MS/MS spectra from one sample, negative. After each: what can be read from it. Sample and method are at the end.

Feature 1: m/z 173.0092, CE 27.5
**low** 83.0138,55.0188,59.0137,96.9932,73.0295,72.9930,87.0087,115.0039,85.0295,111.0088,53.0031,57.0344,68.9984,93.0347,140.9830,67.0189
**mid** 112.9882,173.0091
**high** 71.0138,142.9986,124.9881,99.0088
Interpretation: [M-H]-, C6H6O6, O=C1OC(C(O)CO)C(=O)C1=O, Dehydroascorbic acid [level 2]. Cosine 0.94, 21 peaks.
Peak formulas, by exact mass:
  53.0031: C3HO- loss of C3H4O5
  55.0188: C3H3O- loss of C3H2O5
  57.0344: C3H5O- loss of C3O5
  59.0137: C2H3O2- acetate or sugar cross-ring ion
  67.0189: C4H3O- loss of C2H2O5
  68.9984: C3HO2- loss of C3H4O4
  71.0138: C3H3O2- loss of C3H2O4
  72.9930: C2HO3- loss of C4H4O3
  73.0295: C3H5O2- loss of C3O4
  83.0138: C4H3O2- loss of C2H2O4
  85.0295: C4H5O2- loss of C2O4
  87.0087: C3H3O3- loss of C3H2O3
  96.9932: C4HO3- loss of C2H4O3
  99.0088: C4H3O3- loss of C2H2O3
  111.0088: C5H3O3- loss of CH2O3
  112.9882: C4HO4- (*C1OC(=O)C(=O)C1=O)
  115.0039: C4H3O4- loss of C2H2O2
  142.9986: C5H3O5- loss of CH2O
  173.0091: C6H5O6- precursor

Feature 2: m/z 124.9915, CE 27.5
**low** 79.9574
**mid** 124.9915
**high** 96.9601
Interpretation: [M-H]- of C2H6O4S: Ethyl sulfate, CCOS(=O)(=O)O.
Candidates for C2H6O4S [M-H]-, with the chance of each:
  Ethyl sulfate, CCOS(=O)(=O)O, p=96%
  other, p=4%
Peak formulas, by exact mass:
  96.9601: HO4S- hydrogen sulfate
  124.9915: C2H5O4S- precursor

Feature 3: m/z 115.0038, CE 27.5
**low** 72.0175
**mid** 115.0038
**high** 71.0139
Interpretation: Ion C4H3O4-, likely [M-H]- of C4H4O4; structure open.
Candidates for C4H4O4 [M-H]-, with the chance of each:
  Fumaric acid, O=C(O)C=CC(=O)O, p=48%
  3-hydroxy-4-oxobut-2-enoic acid, O=CC(O)=CC(=O)O, p=6%
  3,4-dioxobutanoic acid, O=CC(=O)CC(=O)O, p=4%
  other, p=42%
Peak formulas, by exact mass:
  71.0139: C3H3O2- loss of CO2
  115.0038: C4H3O4- precursor

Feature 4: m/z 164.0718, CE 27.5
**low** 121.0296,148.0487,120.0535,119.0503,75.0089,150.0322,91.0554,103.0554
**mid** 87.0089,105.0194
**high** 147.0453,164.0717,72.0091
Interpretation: Putatively Phenylalanine (C9H11NO2, [M-H]-): c1ccc(CC(N)C(=O)O)cc1. Belongs to Carboxylic acids and derivatives. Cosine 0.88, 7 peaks.
Peak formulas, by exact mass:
  72.0091: C2H2NO2- loss of C7H8
  91.0554: C7H7- (*Cc1ccccc1)
  147.0453: C9H7O2- loss of NH3
  164.0717: C9H10NO2- precursor

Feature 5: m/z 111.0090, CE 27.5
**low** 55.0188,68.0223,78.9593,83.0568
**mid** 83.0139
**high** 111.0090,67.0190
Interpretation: Ion C5H3O3-, likely [M-H]- of C5H4O3; structure open.
Candidates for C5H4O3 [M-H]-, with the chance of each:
  5-hydroxyfuran-2-carbaldehyde, O=Cc1ccc(O)o1, p=11%
  5-hydroxypyran-2-one, O=c1ccc(O)co1, p=4%
  3-hydroxy-2H-pyran-2-one, O=c1occcc1O, p=4%
  other, p=81%
Peak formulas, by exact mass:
  55.0188: C3H3O- loss of C2O2
  67.0190: C4H3O- loss of CO2
  83.0139: C4H3O2- loss of CO
  111.0090: C5H3O3- precursor

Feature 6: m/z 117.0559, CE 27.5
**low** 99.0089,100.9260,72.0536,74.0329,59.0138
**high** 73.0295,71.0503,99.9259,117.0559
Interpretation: Ion formula C5H9O3-; adduct and structure open. Likely class: Fatty Acyls.
Peak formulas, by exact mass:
  71.0503: C4H7O- loss of CH2O2
  73.0295: C3H5O2- loss of C2H4O
  117.0559: C5H9O3- precursor

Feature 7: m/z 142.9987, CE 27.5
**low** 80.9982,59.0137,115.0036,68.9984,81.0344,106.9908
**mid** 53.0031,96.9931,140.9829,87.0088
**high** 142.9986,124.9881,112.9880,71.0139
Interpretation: Ion formula C5H3O5-; adduct and structure open.
Peak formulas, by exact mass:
  53.0031: C3HO- loss of C2H2O4
  59.0137: C2H3O2- loss of C3O3
  68.9984: C3HO2- loss of C2H2O3
  71.0139: C3H3O2- loss of C2O3
  80.9982: C4HO2- loss of CH2O3
  87.0088: C3H3O3- loss of C2O2
  96.9931: C4HO3- loss of CH2O2
  112.9880: C4HO4- loss of CH2O
  115.0036: C4H3O4- loss of CO
  142.9986: C5H3O5- precursor

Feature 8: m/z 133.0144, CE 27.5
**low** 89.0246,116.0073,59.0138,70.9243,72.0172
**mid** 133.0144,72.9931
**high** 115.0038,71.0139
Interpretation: Ion formula C4H5O5-; adduct and structure open. Likely class: Hydroxy acids and derivatives.
Peak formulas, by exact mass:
  71.0139: C3H3O2- loss of CH2O3
  72.9931: C2HO3- loss of C2H4O2
  89.0246: C3H5O3- loss of CO2
  115.0038: C4H3O4- loss of H2O
  133.0144: C4H5O5- precursor

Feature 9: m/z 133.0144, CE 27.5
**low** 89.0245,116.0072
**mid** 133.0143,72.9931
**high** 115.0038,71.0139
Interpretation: Ion formula C4H5O5-; adduct and structure open. Likely class: Hydroxy acids and derivatives.
Peak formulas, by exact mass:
  71.0139: C3H3O2- loss of CH2O3
  72.9931: C2HO3- loss of C2H4O2
  89.0245: C3H5O3- loss of CO2
  115.0038: C4H3O4- loss of H2O
  133.0143: C4H5O5- precursor

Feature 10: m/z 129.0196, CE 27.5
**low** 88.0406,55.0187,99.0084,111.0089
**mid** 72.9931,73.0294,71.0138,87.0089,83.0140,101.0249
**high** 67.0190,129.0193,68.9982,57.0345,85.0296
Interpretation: Ion formula C5H5O4-; adduct and structure open.
Peak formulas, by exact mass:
  55.0187: C3H3O- loss of C2H2O3
  57.0345: C3H5O- loss of C2O3
  67.0190: C4H3O- loss of CH2O3
  68.9982: C3HO2- loss of C2H4O2
  71.0138: C3H3O2- loss of C2H2O2
  72.9931: C2HO3- loss of C3H4O
  73.0294: C3H5O2- loss of C2O2
  83.0140: C4H3O2- loss of CH2O2
  85.0296: C4H5O2- loss of CO2
  87.0089: C3H3O3- loss of C2H2O
  99.0084: C4H3O3- loss of CH2O
  101.0249: C4H5O3- loss of CO
  111.0089: C5H3O3- loss of H2O
  129.0193: C5H5O4- precursor

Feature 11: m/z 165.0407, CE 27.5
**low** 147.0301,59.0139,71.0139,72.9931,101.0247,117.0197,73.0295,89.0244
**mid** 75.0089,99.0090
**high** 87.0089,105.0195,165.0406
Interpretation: Ion formula C5H9O6-; adduct and structure open. Likely class: Organooxygen compounds.
Peak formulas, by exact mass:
  59.0139: C2H3O2- loss of C3H6O4
  71.0139: C3H3O2- loss of C2H6O4
  72.9931: C2HO3- loss of C3H8O3
  75.0089: C2H3O3- loss of C3H6O3
  87.0089: C3H3O3- loss of C2H6O3
  99.0090: C4H3O3- loss of CH6O3
  101.0247: C4H5O3- loss of CH2O2 + H2O
  105.0195: C3H5O4- loss of C2H4O2
  147.0301: C5H7O5- loss of H2O
  165.0406: C5H9O6- precursor

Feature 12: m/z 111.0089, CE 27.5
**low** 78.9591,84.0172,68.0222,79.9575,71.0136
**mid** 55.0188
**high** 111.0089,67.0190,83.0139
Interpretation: Ion C5H3O3-, likely [M-H]- of C5H4O3; structure open.
Candidates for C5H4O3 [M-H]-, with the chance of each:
  3-hydroxy-2H-pyran-2-one, O=c1occcc1O, p=30%
  5-hydroxyfuran-2-carbaldehyde, O=Cc1ccc(O)o1, p=11%
  3-hydroxyfuran-2-carbaldehyde, O=Cc1occc1O, p=6%
  5-hydroxypyran-2-one, O=c1ccc(O)co1, p=5%
  5-hydroxycyclopent-3-ene-1,2-dione, O=C1C=CC(O)C1=O (in silico), p=3%
  other, p=45%
Peak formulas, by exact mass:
  55.0188: C3H3O- loss of C2O2
  67.0190: C4H3O- loss of CO2
  83.0139: C4H3O2- loss of CO
  111.0089: C5H3O3- precursor

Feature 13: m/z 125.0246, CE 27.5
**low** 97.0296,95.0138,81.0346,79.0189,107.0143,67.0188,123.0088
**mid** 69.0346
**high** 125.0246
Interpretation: C6H6O3, seen as [M-H]-. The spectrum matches Pyrogallol, Oc1cccc(O)c1O (MSI level 2). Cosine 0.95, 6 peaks.
Peak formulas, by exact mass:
  69.0346: C4H5O- loss of C2O2
  79.0189: C5H3O- loss of CH2O2
  81.0346: C5H5O- loss of CO2
  95.0138: C5H3O2- loss of CH2O
  97.0296: C5H5O2- loss of CO
  125.0246: C6H5O3- precursor

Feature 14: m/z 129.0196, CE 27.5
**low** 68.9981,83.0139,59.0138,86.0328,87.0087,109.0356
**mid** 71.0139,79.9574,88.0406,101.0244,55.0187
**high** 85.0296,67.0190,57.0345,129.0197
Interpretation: Ion formula C5H5O4-; adduct and structure open.
Peak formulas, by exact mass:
  55.0187: C3H3O- loss of C2H2O3
  57.0345: C3H5O- loss of C2O3
  59.0138: C2H3O2- loss of C3H2O2
  67.0190: C4H3O- loss of CH2O3
  68.9981: C3HO2- loss of C2H4O2
  71.0139: C3H3O2- loss of C2H2O2
  83.0139: C4H3O2- loss of CH2O2
  85.0296: C4H5O2- loss of CO2
  87.0087: C3H3O3- loss of C2H2O
  101.0244: C4H5O3- loss of CO
  129.0197: C5H5O4- precursor

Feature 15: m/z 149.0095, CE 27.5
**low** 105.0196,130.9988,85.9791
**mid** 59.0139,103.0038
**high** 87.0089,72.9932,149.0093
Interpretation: C4H6O6, seen as [M-H]-. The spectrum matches Tartaric acid, O=C(O)C(O)C(O)C(=O)O (MSI level 2). (Organic oxygen compounds > Organooxygen compounds). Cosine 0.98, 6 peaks.
Peak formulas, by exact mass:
  59.0139: C2H3O2- acetate or sugar cross-ring ion
  72.9932: C2HO3- loss of C2H4O3
  87.0089: C3H3O3- loss of CH2O3
  103.0038: C3H3O4- loss of CH2O2
  105.0196: C3H5O4- loss of CO2
  130.9988: C4H3O5- loss of H2O
  149.0093: C4H5O6- precursor

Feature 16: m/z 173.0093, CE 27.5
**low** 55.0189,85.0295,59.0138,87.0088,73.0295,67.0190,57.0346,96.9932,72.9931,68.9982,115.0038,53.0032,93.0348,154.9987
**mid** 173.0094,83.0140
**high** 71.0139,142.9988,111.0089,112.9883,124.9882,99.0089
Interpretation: [M-H]- of Dehydroascorbic acid (C6H6O6); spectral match. O=C1OC(C(O)CO)C(=O)C1=O. Compound class: Lactones. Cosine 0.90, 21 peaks.
Peak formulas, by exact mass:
  53.0032: C3HO- loss of C3H4O5
  55.0189: C3H3O- loss of C3H2O5
  57.0346: C3H5O- loss of C3O5
  59.0138: C2H3O2- acetate or sugar cross-ring ion
  67.0190: C4H3O- loss of C2H2O5
  68.9982: C3HO2- loss of C3H4O4
  71.0139: C3H3O2- loss of C3H2O4
  72.9931: C2HO3- loss of C4H4O3
  73.0295: C3H5O2- loss of C3O4
  83.0140: C4H3O2- loss of C2H2O4
  85.0295: C4H5O2- loss of C2O4
  87.0088: C3H3O3- loss of C3H2O3
  96.9932: C4HO3- loss of C2H4O3
  99.0089: C4H3O3- loss of C2H2O3
  111.0089: C5H3O3- loss of CH2O3
  112.9883: C4HO4- (*C1OC(=O)C(=O)C1=O)
  115.0038: C4H3O4- loss of C2H2O2
  142.9988: C5H3O5- loss of CH2O
  173.0094: C6H5O6- precursor

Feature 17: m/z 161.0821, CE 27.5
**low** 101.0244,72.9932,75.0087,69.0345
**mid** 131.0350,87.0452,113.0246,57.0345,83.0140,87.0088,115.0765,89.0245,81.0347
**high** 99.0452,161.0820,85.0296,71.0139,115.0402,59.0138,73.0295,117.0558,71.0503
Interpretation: Ion formula C7H13O4-; adduct and structure open.
Peak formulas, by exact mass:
  57.0345: C3H5O- loss of C4H8O3
  59.0138: C2H3O2- loss of C5H10O2
  69.0345: C4H5O- loss of C3H8O3
  71.0139: C3H3O2- loss of C4H10O2
  71.0503: C4H7O- loss of C3H6O3
  72.9932: C2HO3- loss of C5H12O
  73.0295: C3H5O2- loss of C4H8O2
  75.0087: C2H3O3- loss of C5H10O
  81.0347: C5H5O- loss of C2H8O3
  83.0140: C4H3O2- loss of C3H10O2
  85.0296: C4H5O2- loss of C3H8O2
  87.0088: C3H3O3- loss of C4H10O
  87.0452: C4H7O2- loss of C3H6O2
  89.0245: C3H5O3- loss of C4H8O
  99.0452: C5H7O2- loss of C2H6O2
  101.0244: C4H5O3- loss of C3H8O
  113.0246: C5H5O3- loss of C2H8O
  115.0402: C5H7O3- loss of C2H6O
  115.0765: C6H11O2- loss of CH2O2
  117.0558: C5H9O3- loss of C2H4O
  131.0350: C5H7O4- loss of C2H6
  161.0820: C7H13O4- precursor

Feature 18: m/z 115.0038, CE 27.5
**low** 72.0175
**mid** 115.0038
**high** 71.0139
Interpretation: Ion C4H3O4-, likely [M-H]- of C4H4O4; structure open.
Candidates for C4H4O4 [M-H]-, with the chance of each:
  Fumaric acid, O=C(O)C=CC(=O)O, p=48%
  3-hydroxy-4-oxobut-2-enoic acid, O=CC(O)=CC(=O)O, p=6%
  3,4-dioxobutanoic acid, O=CC(=O)CC(=O)O, p=4%
  other, p=42%
Peak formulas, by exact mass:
  71.0139: C3H3O2- loss of CO2
  115.0038: C4H3O4- precursor

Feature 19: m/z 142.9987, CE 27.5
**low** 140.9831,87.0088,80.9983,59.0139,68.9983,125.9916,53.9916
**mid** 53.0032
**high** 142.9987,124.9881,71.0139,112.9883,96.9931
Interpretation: Ion formula C5H3O5-; adduct and structure open.
Peak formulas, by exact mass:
  53.0032: C3HO- loss of C2H2O4
  59.0139: C2H3O2- loss of C3O3
  68.9983: C3HO2- loss of C2H2O3
  71.0139: C3H3O2- loss of C2O3
  80.9983: C4HO2- loss of CH2O3
  87.0088: C3H3O3- loss of C2O2
  96.9931: C4HO3- loss of CH2O2
  112.9883: C4HO4- loss of CH2O
  142.9987: C5H3O5- precursor

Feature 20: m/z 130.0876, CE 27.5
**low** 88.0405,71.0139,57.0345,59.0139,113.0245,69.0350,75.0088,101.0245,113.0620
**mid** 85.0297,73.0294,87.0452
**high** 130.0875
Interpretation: Ion C6H12NO2-, likely [M-H]- of C6H13NO2; structure open. Likely class: Carboxylic acids and derivatives.
Candidates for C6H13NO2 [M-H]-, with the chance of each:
  2-(propan-2-ylamino)propanoic acid, CC(C)NC(C)C(=O)O, p=28%
  2-(propylamino)propanoic acid, CCCNC(C)C(=O)O, p=7%
  other, p=65%
Peak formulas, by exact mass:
  57.0345: C3H5O- loss of C3H7NO
  59.0139: C2H3O2- loss of C4H9N
  69.0350: C4H5O- loss of C2H7NO
  71.0139: C3H3O2- loss of C3H9N
  73.0294: C3H5O2- loss of C3H7N
  85.0297: C4H5O2- loss of C2H7N
  87.0452: C4H7O2- loss of C2H5N
  88.0405: C3H6NO2- loss of C3H6
  130.0875: C6H12NO2- precursor

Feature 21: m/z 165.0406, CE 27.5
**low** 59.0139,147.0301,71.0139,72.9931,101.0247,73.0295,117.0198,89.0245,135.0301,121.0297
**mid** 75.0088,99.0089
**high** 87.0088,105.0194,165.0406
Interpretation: Ion formula C5H9O6-; adduct and structure open.
Peak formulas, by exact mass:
  59.0139: C2H3O2- loss of C3H6O4
  71.0139: C3H3O2- loss of C2H6O4
  72.9931: C2HO3- loss of C3H8O3
  73.0295: C3H5O2- loss of C2H4O4
  75.0088: C2H3O3- loss of C3H6O3
  87.0088: C3H3O3- loss of C2H6O3
  99.0089: C4H3O3- loss of CH6O3
  101.0247: C4H5O3- loss of CH2O2 + H2O
  105.0194: C3H5O4- loss of C2H4O2
  147.0301: C5H7O5- loss of H2O
  165.0406: C5H9O6- precursor

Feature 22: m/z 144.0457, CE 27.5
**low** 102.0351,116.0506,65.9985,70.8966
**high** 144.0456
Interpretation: Ion C9H6NO-, likely [M-H]- of C9H7NO; structure open.
Candidates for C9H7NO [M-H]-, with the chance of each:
  Benzoylacetonitrile, N#CCC(=O)c1ccccc1, p=29%
  4-Hydroxyquinoline, Oc1ccnc2ccccc12, p=10%
  other, p=61%
Peak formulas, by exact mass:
  65.9985: C3NO- loss of C6H6
  102.0351: C7H4N- loss of C2H2O
  116.0506: C8H6N- loss of CO
  144.0456: C9H6NO- precursor

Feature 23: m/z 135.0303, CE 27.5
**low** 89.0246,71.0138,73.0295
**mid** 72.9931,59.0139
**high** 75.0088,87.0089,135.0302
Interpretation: Level 2: Threonic acid | C4H8O5 | [M-H]- | O=C(O)C(O)C(O)CO. Class: Organooxygen compounds. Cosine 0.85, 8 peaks.
Peak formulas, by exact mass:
  59.0139: C2H3O2- acetate or sugar cross-ring ion
  71.0138: C3H3O2- loss of CH2O2 + H2O
  72.9931: C2HO3- loss of C2H6O2
  75.0088: C2H3O3- loss of C2H4O2
  87.0089: C3H3O3- loss of CH4O2
  89.0246: C3H5O3- loss of CH2O2
  135.0302: C4H7O5- precursor

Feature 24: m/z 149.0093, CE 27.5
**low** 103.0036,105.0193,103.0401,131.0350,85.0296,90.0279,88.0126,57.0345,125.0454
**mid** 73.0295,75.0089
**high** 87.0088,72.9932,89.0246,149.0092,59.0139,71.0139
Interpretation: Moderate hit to Tartaric acid, C(O)(C(=O)O)C(O)C(=O)O; C4H6O6 as [M-H]-. The formula is firmer than the structure. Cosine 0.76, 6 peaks.
Peak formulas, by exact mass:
  59.0139: C2H3O2- loss of C2H2O4
  72.9932: C2HO3- loss of C2H4O3
  75.0089: C2H3O3- loss of C2H2O3
  87.0088: C3H3O3- loss of CH2O3
  103.0036: C3H3O4- loss of CH2O2
  105.0193: C3H5O4- loss of CO2
  149.0092: C4H5O6- precursor

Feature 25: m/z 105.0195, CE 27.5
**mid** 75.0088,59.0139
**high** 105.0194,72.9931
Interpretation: Ion formula C3H5O4-; adduct and structure open.
Peak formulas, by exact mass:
  59.0139: C2H3O2- loss of CH2O2
  72.9931: C2HO3- loss of CH4O
  75.0088: C2H3O3- loss of CH2O
  105.0194: C3H5O4- precursor

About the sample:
Organism listed for the study: Syzygium hancei
Acquired on: Q Exactive
Title: Reference metabolome of Syzygium hancei, several tissues, redundant spectra removed
